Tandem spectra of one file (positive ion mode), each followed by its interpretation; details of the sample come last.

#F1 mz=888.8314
283.016[5]
589.555[100] <C39H73O3+>
603.543[19]
604.562[6] <C39H74NO3+>
605.574[4]
606.617[6] <C40H80NO2+>
615.603[5] <C42H79O2+>
617.693[3]
628.539[12]
870.956[4]
871.827[53] <C57H109NO4+•>
Call: Composition C57H110NO5+; not identified further. (p = 0.95). RT = 70.8 min

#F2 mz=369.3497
95.085[11] <C7H11+>
97.101[4] <C7H13+>
107.085[4] <C8H11+>
109.101[12] <C8H13+>
111.117[3] <C8H15+>
119.085[4] <C9H11+>
121.101[6] <C9H13+>
123.116[8] <C9H15+>
133.101[6] <C10H13+>
135.116[19] <C10H15+>
137.132[3] <C10H17+>
147.116[26] <C11H15+>
149.132[11] <C11H17+>
161.132[22] <C12H17+>
163.147[6] <C12H19+>
175.147[12] <C13H19+>
177.163[3] <C13H21+>
187.147[3] <C14H19+>
189.163[9] <C14H21+>
201.163[5] <C15H21+>
203.179[8] <C15H23+>
205.194[3] <C15H25+>
215.178[11] <C16H23+>
217.194[4] <C16H25+>
219.210[4] <C16H27+>
229.194[6] <C17H25+>
233.225[5] <C17H29+>
243.210[11] <C18H27+>
245.225[3] <C18H29+>
247.241[4] <C18H31+>
257.225[8] <C19H29+>
259.241[11] <C19H31+>
261.256[3] <C19H33+>
273.257[6] <C20H33+ loss of C7H12>
287.272[7] <C21H35+ loss of C6H10>
369.350[100] <precursor>
Call: Composition C27H45+; not identified further. Likely class: Steroids and steroid derivatives. (p = 1.00). RT = 72.1 min

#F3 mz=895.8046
95.085[16] <C7H11+>
97.101[5] <C7H13+>
105.069[4]
107.085[4]
109.101[12] <C8H13+>
117.070[9] <C9H9+>
119.085[8] <C9H11+>
121.101[4]
131.085[19] <C10H11+>
133.100[9] <C10H13+>
135.115[5] <C10H15+>
145.101[16] <C11H13+>
147.116[5] <C11H15+>
149.132[3]
157.100[5] <C12H13+>
159.116[18] <C12H15+>
161.131[5] <C12H17+>
171.115[6] <C13H15+>
173.132[17] <C13H17+>
175.147[5] <C13H19+>
183.117[4]
185.132[7] <C14H17+>
187.147[17] <C14H19+>
199.147[7] <C15H19+>
201.163[29] <C15H21+>
211.148[5] <C16H19+>
213.162[7] <C16H21+>
215.178[24] <C16H23+>
225.163[4]
229.195[4]
239.176[4]
285.256[5] <C21H33+>
295.241[15] <C22H31+>
313.251[100] <C22H33O+>
341.305[4] <C21H41O3+>
369.278[4] <C25H37O2+>
Call: C59H107O5+; most likely C59H106O5 as [M+H]+. No structure assigned. Likely class: Glycerolipids. (p = 0.92). RT = 71.0 min

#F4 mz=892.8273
95.085[35] <C7H11+>
97.101[18] <C7H13+>
109.101[27] <C8H13+>
111.116[10] <C8H15+>
121.101[8] <C9H13+>
123.116[18] <C9H15+>
135.116[9] <C10H15+>
137.132[7] <C10H17+>
149.132[4] <C11H17+>
151.148[6] <C11H19+>
165.163[4] <C12H21+>
184.073[4]
239.236[11] <C16H31O+>
253.252[4] <C17H33O+>
265.251[12] <C18H33O+>
267.267[7] <C18H35O+>
279.267[6] <C19H35O+>
283.262[3]
293.284[3]
341.304[3]
551.500[10] <C35H67O4+>
565.515[18] <C36H69O4+>
577.516[21] <C37H69O4+>
579.532[42] <C37H71O4+>
591.532[100] <C38H71O4+>
593.548[51] <C38H73O4+>
605.547[61] <C39H73O4+>
607.563[5] <C39H75O4+>
619.563[75] <C40H75O4+>
Call: triacylglycerol; TG 53:1; C56H106O6; [M+NH4]+. RT = 71.1 min

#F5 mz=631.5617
93.070[11] <C7H9+>
95.085[69] <C7H11+>
97.065[3] <C6H9O+>
97.101[43] <C7H13+>
99.080[3] <C6H11O+>
107.085[12] <C8H11+>
109.101[47] <C8H13+>
111.080[3] <C7H11O+>
111.116[21] <C8H15+>
113.095[3] <C7H13O+>
121.101[45] <C9H13+>
123.116[24] <C9H15+>
125.096[2]
125.132[3] <C9H17+>
127.111[2]
135.116[43] <C10H15+>
137.132[9] <C10H17+>
139.111[4] <C9H15O+>
149.132[22] <C11H17+>
151.148[6] <C11H19+>
153.127[4] <C10H17O+>
163.147[11] <C12H19+>
165.163[6] <C12H21+>
177.163[4] <C13H21+>
179.179[4] <C13H23+>
191.178[4] <C14H23+>
193.194[3]
205.194[2]
247.241[11] <C18H31+>
264.267[3]
265.252[21] <C18H33O+>
275.272[9] <C20H35+>
293.283[22] <C20H37O+>
631.563[100] <precursor>
Call: Tentative composition C41H75O4+. RT = 70.2 min

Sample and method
Sample origin: Homo sapiens
Mass spectrometer: LTQ Orbitrap Velos
Study design: Lipidomics of human 2B4 cells mock-infected or infected with icSARS-CoV or the icSARS-CoV delta ORF6 mutant at MOI 5. Cells were harvested over a time course from 0 to 72 h post-infection, with replicates per group.
Preparation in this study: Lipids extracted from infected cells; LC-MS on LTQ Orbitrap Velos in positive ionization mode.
This injection: material: cells; treatment: mock infection; strain: 2B4; time: 60 h post-infection; method: lipidomics, positive ionization, LTQ Orbitrap Velos; dose: MOI 5
Dataset: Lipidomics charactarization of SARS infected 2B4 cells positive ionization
Keywords: proteomics
